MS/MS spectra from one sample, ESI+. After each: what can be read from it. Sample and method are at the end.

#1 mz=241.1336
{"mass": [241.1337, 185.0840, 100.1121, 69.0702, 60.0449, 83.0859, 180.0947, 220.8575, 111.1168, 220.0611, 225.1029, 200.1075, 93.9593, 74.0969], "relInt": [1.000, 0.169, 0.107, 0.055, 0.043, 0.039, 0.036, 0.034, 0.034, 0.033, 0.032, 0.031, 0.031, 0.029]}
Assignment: Best ion formula, uncertain: C15H17N2O+. Elutes at 8.1 min.
Assigned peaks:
241.1337: precursor
225.1029: C14H13N2O+ (loss of CH4)
200.1075: C13H14NO+ (loss of C2H3N)
185.0840: C12H11NO+•
83.0859: C6H11+ (loss of C9H6N2O)
69.0702: C5H9+ (loss of C10H8N2O)
60.0449: C2H6NO+ (loss of C13H11N)

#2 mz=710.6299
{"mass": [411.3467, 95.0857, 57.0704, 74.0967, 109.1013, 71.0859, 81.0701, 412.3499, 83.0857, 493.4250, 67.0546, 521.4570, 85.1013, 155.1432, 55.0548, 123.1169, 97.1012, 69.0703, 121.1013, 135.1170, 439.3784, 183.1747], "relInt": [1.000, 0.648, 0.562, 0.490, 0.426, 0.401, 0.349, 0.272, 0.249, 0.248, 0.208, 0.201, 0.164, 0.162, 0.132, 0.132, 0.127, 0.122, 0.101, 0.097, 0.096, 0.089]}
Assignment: Composition C43H84NO6+; not identified further. Elutes at 6.6 min.
Assigned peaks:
521.4570: C33H61O4+ (loss of C10H23NO2)
493.4250: C31H57O4+
439.3784: C27H51O4+
411.3467: C25H47O4+
183.1747: C12H23O+
155.1432: C10H19O+
135.1170: C10H15+
123.1169: C9H15+
121.1013: C9H13+
109.1013: C8H13+
97.1012: C7H13+
95.0857: C7H11+
85.1013: C6H13+
83.0857: C6H11+
81.0701: C6H9+
71.0859: C5H11+
69.0703: C5H9+
67.0546: C5H7+
57.0704: C4H9+
55.0548: C4H7+

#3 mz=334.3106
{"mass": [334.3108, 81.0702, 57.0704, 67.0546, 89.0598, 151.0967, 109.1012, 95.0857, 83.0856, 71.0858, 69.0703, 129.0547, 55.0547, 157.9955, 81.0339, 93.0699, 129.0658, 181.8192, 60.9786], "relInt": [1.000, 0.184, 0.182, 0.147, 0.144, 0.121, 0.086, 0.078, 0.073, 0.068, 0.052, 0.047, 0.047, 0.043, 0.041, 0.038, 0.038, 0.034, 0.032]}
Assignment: Composition C22H40NO+; not identified further. Elutes at 6.9 min.
Assigned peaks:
334.3108: precursor
109.1012: C8H13+
95.0857: C7H11+
93.0699: C7H9+
83.0856: C6H11+
81.0702: C6H9+
81.0339: C5H5O+
71.0858: C5H11+
69.0703: C5H9+
67.0546: C5H7+
57.0704: C4H9+
55.0547: C4H7+

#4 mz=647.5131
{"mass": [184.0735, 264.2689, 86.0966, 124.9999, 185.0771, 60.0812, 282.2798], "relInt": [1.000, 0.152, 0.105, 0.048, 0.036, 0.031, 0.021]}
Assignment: [M+H]+ of SM 30:1;O2, C35H71N2O6P (rule-based lipid annotation). Elutes at 6.7 min.
Assigned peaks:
264.2689: C18H34N+
184.0735: C5H15NO4P+
124.9999: C2H6O4P+
86.0966: C5H12N+

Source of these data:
Organism: Homo sapiens
Instrument: Q Exactive
Material: human milk
Repository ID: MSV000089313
